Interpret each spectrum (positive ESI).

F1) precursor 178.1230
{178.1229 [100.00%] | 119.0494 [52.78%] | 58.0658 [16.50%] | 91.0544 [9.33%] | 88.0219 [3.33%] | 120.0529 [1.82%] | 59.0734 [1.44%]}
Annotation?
The ion is C11H16NO+. Class: Benzene and substituted derivatives. (p = 1.00). It comes off at 18 s.
Annotated peaks: 58.0658: C3H8N+ | 91.0544: C7H7+ | 119.0494: C8H7O+ | 178.1229: C11H16NO+ (precursor)
Chance of each structure for C11H16NO [M]+: 18% (3-formylphenyl)methyl-trimethylazanium, C[N+](C)(C)Cc1cccc(C=O)c1 | 18% (2-formylphenyl)methyl-trimethylazanium, C[N+](C)(C)Cc1ccccc1C=O | 16% trimethyl(phenacyl)azanium, C[N+](C)(C)CC(=O)c1ccccc1 | 4% (4-formylphenyl)methyl-trimethylazanium, C[N+](C)(C)Cc1ccc(C=O)cc1 | 44% other

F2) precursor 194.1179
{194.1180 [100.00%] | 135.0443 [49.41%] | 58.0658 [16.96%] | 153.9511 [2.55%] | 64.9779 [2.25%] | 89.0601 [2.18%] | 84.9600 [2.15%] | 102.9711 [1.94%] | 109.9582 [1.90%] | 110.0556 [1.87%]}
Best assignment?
The ion is C11H16NO2+. (p = 1.00). It comes off at 33 s.
Annotated peaks: 58.0658: C3H8N+ | 135.0443: C8H7O2+ | 194.1180: C11H16NO2+ (precursor)
Chance of each structure for C11H16NO2 [M]+: 32% (4-carboxyphenyl)methyl-trimethylazanium, C[N+](C)(C)Cc1ccc(C(=O)O)cc1 | 5% (3-carboxyphenyl)methyl-trimethylazanium, C[N+](C)(C)Cc1cccc(C(=O)O)c1 | 63% other

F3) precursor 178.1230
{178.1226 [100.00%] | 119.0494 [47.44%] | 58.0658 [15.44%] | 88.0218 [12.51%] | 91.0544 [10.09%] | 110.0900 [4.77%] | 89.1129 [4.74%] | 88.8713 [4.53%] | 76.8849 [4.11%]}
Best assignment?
The ion is C11H16NO+. (p = 1.00). It comes off at 139 s.
Annotated peaks: 58.0658: C3H8N+ | 91.0544: C7H7+ | 119.0494: C8H7O+ | 178.1226: C11H16NO+ (precursor)
Chance of each structure for C11H16NO [M]+: 17% (3-formylphenyl)methyl-trimethylazanium, C[N+](C)(C)Cc1cccc(C=O)c1 | 17% (2-formylphenyl)methyl-trimethylazanium, C[N+](C)(C)Cc1ccccc1C=O | 16% trimethyl(phenacyl)azanium, C[N+](C)(C)CC(=O)c1ccccc1 | 4% (4-formylphenyl)methyl-trimethylazanium, C[N+](C)(C)Cc1ccc(C=O)cc1 | 46% other

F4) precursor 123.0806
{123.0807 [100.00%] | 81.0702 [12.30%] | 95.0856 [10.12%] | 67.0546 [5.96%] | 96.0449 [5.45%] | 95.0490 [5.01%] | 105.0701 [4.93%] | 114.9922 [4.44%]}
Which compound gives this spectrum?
The ion is C8H11O+. (p = 1.00). It comes off at 154 s.
Annotated peaks: 67.0546: C5H7+ | 81.0702: C6H9+ | 95.0490: C6H7O+ | 95.0856: C7H11+ | 105.0701: C8H9+ | 123.0807: C8H11O+ (precursor)

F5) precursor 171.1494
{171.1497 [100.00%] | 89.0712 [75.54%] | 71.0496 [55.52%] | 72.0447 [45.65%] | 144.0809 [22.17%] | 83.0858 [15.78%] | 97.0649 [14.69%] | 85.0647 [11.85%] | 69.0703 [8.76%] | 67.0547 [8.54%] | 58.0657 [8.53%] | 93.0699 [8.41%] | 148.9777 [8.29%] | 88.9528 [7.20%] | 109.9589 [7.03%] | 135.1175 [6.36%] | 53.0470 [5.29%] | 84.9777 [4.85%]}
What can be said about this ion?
Ion C9H19N2O+, likely [M+H]+ of C9H18N2O; structure open. (p = 0.97). It comes off at 156 s.
Annotated peaks: 58.0657: C3H8N+ | 67.0547: C5H7+ | 69.0703: C5H9+ | 71.0496: C4H7O+ | 72.0447: C3H6NO+ | 83.0858: C6H11+ | 85.0647: C5H9O+ | 89.0712: C3H9N2O+ | 93.0699: C7H9+ | 97.0649: C6H9O+ | 171.1497: C9H19N2O+ (precursor)
Chance of each structure for C9H18N2O [M+H]+: 12% 3-Cyclohexyl-1,1-dimethylurea, CN(C)C(=O)NC1CCCCC1 | 88% other

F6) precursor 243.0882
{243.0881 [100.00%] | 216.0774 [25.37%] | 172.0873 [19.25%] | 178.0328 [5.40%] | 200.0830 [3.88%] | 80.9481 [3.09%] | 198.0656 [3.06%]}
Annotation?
[M+H]+ of C12H10N4O2: lumichrome, Cc1cc2nc3[nH]c(=O)[nH]c(=O)c3nc2cc1C. Class: Pteridines and derivatives. (p = 0.93). It comes off at 196 s.
Annotated peaks: 172.0873: C10H10N3+ | 198.0656: C11H8N3O+ | 200.0830: C11H10N3O+ | 216.0774: C11H10N3O2+ | 243.0881: C12H11N4O2+ (precursor)
Chance of each structure for C12H10N4O2 [M+H]+: 93% lumichrome, Cc1cc2nc3[nH]c(=O)[nH]c(=O)c3nc2cc1C | 7% other

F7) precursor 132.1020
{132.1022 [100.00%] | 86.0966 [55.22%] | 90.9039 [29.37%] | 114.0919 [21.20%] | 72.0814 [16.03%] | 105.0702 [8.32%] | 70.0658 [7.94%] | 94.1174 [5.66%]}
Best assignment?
Ion C6H14NO2+, likely [M+H]+ of C6H13NO2; structure open. (p = 0.98). It comes off at 215 s.
Annotated peaks: 70.0658: C4H8N+ | 72.0814: C4H10N+ | 86.0966: C5H12N+ | 114.0919: C6H12NO+ | 132.1022: C6H14NO2+ (precursor)

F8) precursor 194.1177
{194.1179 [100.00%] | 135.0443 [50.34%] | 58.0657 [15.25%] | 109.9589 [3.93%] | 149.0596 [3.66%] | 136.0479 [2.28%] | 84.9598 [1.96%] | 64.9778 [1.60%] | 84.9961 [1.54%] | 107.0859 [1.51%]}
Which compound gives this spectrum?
The ion is C11H16NO2+. (p = 1.00). It comes off at 215 s.
Annotated peaks: 58.0657: C3H8N+ | 135.0443: C8H7O2+ | 149.0596: C9H9O2+ | 194.1179: C11H16NO2+ (precursor)
Chance of each structure for C11H16NO2 [M]+: 31% (4-carboxyphenyl)methyl-trimethylazanium, C[N+](C)(C)Cc1ccc(C(=O)O)cc1 | 5% (3-carboxyphenyl)methyl-trimethylazanium, C[N+](C)(C)Cc1cccc(C(=O)O)c1 | 64% other

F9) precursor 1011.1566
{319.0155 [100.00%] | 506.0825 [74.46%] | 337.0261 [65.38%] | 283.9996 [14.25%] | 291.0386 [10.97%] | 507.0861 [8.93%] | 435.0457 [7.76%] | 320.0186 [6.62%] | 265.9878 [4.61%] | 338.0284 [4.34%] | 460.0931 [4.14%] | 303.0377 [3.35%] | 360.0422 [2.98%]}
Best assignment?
Unassigned. It comes off at 219 s.

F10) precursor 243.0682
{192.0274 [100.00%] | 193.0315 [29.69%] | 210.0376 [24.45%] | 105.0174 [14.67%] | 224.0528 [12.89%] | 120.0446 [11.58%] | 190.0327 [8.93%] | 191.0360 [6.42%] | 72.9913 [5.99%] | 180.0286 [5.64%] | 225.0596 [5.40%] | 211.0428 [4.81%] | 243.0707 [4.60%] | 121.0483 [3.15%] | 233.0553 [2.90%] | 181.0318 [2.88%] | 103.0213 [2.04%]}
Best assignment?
Not annotated. It comes off at 246 s.

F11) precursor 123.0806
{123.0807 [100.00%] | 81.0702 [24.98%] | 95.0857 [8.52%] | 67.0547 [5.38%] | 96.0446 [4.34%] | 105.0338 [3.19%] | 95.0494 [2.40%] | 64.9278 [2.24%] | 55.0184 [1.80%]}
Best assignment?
Ion C8H11O+, likely [M+H]+ of C8H10O; structure open. (p = 0.93). It comes off at 247 s.
Annotated peaks: 55.0184: C3H3O+ | 67.0547: C5H7+ | 81.0702: C6H9+ | 95.0494: C6H7O+ | 95.0857: C7H11+ | 123.0807: C8H11O+ (precursor)
Chance of each structure for C8H10O [M+H]+: 9% 4-Ethylphenol, CCc1ccc(O)cc1 | 4% 2-Phenylethanol, OCCc1ccccc1 | 3% 2-Ethylphenol, CCc1ccccc1O | 3% 2-Methylbenzyl alcohol, Cc1ccccc1CO | 81% other

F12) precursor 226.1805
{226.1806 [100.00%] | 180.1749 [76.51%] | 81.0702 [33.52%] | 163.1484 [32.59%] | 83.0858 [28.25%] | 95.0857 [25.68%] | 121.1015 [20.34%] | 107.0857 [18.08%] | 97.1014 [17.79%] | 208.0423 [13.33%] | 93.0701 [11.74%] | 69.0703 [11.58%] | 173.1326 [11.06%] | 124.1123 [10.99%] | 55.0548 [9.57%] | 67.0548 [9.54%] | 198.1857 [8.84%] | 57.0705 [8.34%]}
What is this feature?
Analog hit: FA 13:1;O2 | [M+H-H2O]+ | delta -0.9840 | +HN -O. Ion formula C13H24NO2+. Probably O replaced by NH (such as acid to amide); the site is not known. The link is tentative. It comes off at 260 s.
Annotated peaks: 55.0548: C4H7+ | 57.0705: C4H9+ | 67.0548: C5H7+ | 69.0703: C5H9+ | 81.0702: C6H9+ | 83.0858: C6H11+ | 93.0701: C7H9+ | 95.0857: C7H11+ | 97.1014: C7H13+ | 107.0857: C8H11+ | 121.1015: C9H13+ | 124.1123: C8H14N+ | 163.1484: C12H19+ | 180.1749: C12H22N+ | 226.1806: C13H24NO2+ (precursor)

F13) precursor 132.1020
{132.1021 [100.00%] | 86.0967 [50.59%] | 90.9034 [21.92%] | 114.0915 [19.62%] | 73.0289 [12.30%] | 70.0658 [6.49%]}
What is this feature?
Ion C6H14NO2+, likely [M+H]+ of C6H13NO2; structure open. (p = 0.91). It comes off at 284 s.
Annotated peaks: 70.0658: C4H8N+ | 73.0289: C3H5O2+ | 86.0967: C5H12N+ | 114.0915: C6H12NO+ | 132.1021: C6H14NO2+ (precursor)

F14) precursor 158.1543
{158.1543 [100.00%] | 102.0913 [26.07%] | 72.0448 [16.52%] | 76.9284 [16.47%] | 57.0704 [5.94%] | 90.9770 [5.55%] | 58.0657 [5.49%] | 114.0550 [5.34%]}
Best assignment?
Ion C9H20NO+, likely [M+H]+ of C9H19NO; structure open. (p = 0.93). It comes off at 330 s.
Annotated peaks: 57.0704: C4H9+ | 58.0657: C3H8N+ | 72.0448: C3H6NO+ | 102.0913: C5H12NO+ | 158.1543: C9H20NO+ (precursor)

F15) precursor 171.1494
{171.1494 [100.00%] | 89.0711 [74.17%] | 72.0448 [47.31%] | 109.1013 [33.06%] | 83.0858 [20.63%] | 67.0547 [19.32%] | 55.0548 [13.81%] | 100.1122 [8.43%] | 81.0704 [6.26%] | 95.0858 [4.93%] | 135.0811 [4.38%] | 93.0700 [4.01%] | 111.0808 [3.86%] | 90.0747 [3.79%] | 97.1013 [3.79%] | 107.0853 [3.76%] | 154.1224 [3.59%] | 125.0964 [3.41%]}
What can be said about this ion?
Ion C9H19N2O+, likely [M+H]+ of C9H18N2O; structure open. (p = 0.94). It comes off at 520 s.
Annotated peaks: 55.0548: C4H7+ | 67.0547: C5H7+ | 72.0448: C3H6NO+ | 81.0704: C6H9+ | 83.0858: C6H11+ | 89.0711: C3H9N2O+ | 93.0700: C7H9+ | 95.0858: C7H11+ | 97.1013: C7H13+ | 100.1122: C6H14N+ | 107.0853: C8H11+ | 109.1013: C8H13+ | 111.0808: C7H11O+ | 125.0964: C8H13O+ | 154.1224: C9H16NO+ | 171.1494: C9H19N2O+ (precursor)

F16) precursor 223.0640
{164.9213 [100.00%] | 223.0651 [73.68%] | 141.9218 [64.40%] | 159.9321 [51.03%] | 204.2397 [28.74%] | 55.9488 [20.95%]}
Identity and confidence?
No annotation. It comes off at 526 s.

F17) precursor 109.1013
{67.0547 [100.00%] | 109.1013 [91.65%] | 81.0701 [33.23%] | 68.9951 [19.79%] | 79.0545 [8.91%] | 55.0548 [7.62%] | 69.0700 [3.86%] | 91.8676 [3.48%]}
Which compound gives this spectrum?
The ion is C8H13+. Possibly formed in the source. (p = 1.00). It comes off at 546 s.
Annotated peaks: 55.0548: C4H7+ | 67.0547: C5H7+ | 79.0545: C6H7+ | 81.0701: C6H9+ | 109.1013: C8H13+ (precursor)

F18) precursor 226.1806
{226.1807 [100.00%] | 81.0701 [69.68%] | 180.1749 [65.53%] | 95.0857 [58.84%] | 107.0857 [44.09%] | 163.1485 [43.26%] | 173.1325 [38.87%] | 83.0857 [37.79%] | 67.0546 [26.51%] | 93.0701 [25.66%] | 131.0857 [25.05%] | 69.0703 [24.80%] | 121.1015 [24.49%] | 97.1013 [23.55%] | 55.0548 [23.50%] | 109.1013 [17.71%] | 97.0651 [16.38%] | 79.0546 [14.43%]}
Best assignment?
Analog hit: FA 13:1;O2 | [M+H-H2O]+ | delta -0.9840 | +HN -O. That gives C13H24NO2+. Treat the relationship as a lead only. It comes off at 571 s.
Annotated peaks: 55.0548: C4H7+ | 67.0546: C5H7+ | 69.0703: C5H9+ | 79.0546: C6H7+ | 81.0701: C6H9+ | 83.0857: C6H11+ | 93.0701: C7H9+ | 95.0857: C7H11+ | 97.0651: C6H9O+ | 97.1013: C7H13+ | 107.0857: C8H11+ | 109.1013: C8H13+ | 121.1015: C9H13+ | 163.1485: C12H19+ | 180.1749: C12H22N+ | 226.1807: C13H24NO2+ (precursor)

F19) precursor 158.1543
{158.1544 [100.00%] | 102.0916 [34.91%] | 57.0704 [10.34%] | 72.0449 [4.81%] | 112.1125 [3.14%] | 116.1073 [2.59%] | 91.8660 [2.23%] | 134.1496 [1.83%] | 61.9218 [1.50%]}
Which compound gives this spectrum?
Ion C9H20NO+, likely [M+H]+ of C9H19NO; structure open. (p = 0.95). It comes off at 573 s.
Annotated peaks: 57.0704: C4H9+ | 72.0449: C3H6NO+ | 102.0916: C5H12NO+ | 112.1125: C7H14N+ | 116.1073: C6H14NO+ | 158.1544: C9H20NO+ (precursor)

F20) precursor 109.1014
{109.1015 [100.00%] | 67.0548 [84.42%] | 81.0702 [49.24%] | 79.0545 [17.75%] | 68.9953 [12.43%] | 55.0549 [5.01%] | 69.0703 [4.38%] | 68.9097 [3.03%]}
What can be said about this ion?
The ion is C8H13+. Possibly formed in the source. (p = 1.00). It comes off at 577 s.
Annotated peaks: 55.0549: C4H7+ | 67.0548: C5H7+ | 69.0703: C5H9+ | 79.0545: C6H7+ | 81.0702: C6H9+ | 109.1015: C8H13+ (precursor)

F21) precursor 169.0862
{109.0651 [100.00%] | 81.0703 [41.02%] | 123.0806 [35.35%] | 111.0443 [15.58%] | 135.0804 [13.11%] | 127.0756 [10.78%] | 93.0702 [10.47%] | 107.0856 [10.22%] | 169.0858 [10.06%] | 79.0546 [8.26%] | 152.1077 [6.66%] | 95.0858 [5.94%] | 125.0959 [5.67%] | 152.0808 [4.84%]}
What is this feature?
Ion C9H13O3+, likely [M+H]+ of C9H12O3; structure open. (p = 0.93). It comes off at 599 s.
Annotated peaks: 79.0546: C6H7+ | 81.0703: C6H9+ | 93.0702: C7H9+ | 95.0858: C7H11+ | 107.0856: C8H11+ | 109.0651: C7H9O+ | 111.0443: C6H7O2+ | 123.0806: C8H11O+ | 125.0959: C8H13O+ | 127.0756: C7H11O2+ | 169.0858: C9H13O3+ (precursor)
Chance of each structure for C9H12O3 [M+H]+: 40% 3-methyl-2-(3-oxobutyl)-2H-furan-5-one, CC(=O)CCC1OC(=O)C=C1C | 10% 3,5-dimethyl-5-(2-oxopropyl)furan-2-one, CC(=O)CC1(C)C=C(C)C(=O)O1 | 5% CC(=O)CCC1=C(C)COC1=O (in silico) | 45% other

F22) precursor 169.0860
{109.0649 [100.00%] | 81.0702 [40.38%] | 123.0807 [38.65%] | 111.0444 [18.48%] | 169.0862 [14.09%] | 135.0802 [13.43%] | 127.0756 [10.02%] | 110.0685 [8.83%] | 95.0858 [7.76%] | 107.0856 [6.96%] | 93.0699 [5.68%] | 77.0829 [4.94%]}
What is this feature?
Ion C9H13O3+, likely [M+H]+ of C9H12O3; structure open. (p = 0.80). It comes off at 629 s.
Annotated peaks: 81.0702: C6H9+ | 93.0699: C7H9+ | 95.0858: C7H11+ | 107.0856: C8H11+ | 109.0649: C7H9O+ | 111.0444: C6H7O2+ | 123.0807: C8H11O+ | 127.0756: C7H11O2+ | 169.0862: C9H13O3+ (precursor)
Chance of each structure for C9H12O3 [M+H]+: 12% 3-methyl-2-(3-oxobutyl)-2H-furan-5-one, CC(=O)CCC1OC(=O)C=C1C | 5% 3,5-dimethyl-5-(2-oxopropyl)furan-2-one, CC(=O)CC1(C)C=C(C)C(=O)O1 | 4% CC(=O)CCC1=C(C)COC1=O (in silico) | 79% other

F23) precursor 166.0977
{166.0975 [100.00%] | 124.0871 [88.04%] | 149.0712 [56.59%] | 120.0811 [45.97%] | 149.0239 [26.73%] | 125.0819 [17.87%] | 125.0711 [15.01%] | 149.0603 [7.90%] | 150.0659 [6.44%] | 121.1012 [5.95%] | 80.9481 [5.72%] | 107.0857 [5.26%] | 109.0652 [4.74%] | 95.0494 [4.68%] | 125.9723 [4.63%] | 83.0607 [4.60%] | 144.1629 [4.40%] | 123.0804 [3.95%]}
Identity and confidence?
The ion is C8H12N3O+. (p = 0.96). It comes off at 706 s.
Annotated peaks: 83.0607: C4H7N2+ | 95.0494: C6H7O+ | 109.0652: C7H9O+ | 124.0871: C6H10N3+ | 125.0711: C6H9N2O+ | 149.0712: C8H9N2O+ | 150.0659: C7H8N3O+ | 166.0975: C8H12N3O+ (precursor)

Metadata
Acquired on: Q Exactive
Preparation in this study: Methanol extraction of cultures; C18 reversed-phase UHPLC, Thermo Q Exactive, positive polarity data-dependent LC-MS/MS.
Treatment: iron added
Run type: standard
Title: Cheese culture extracts 20190516
Accession: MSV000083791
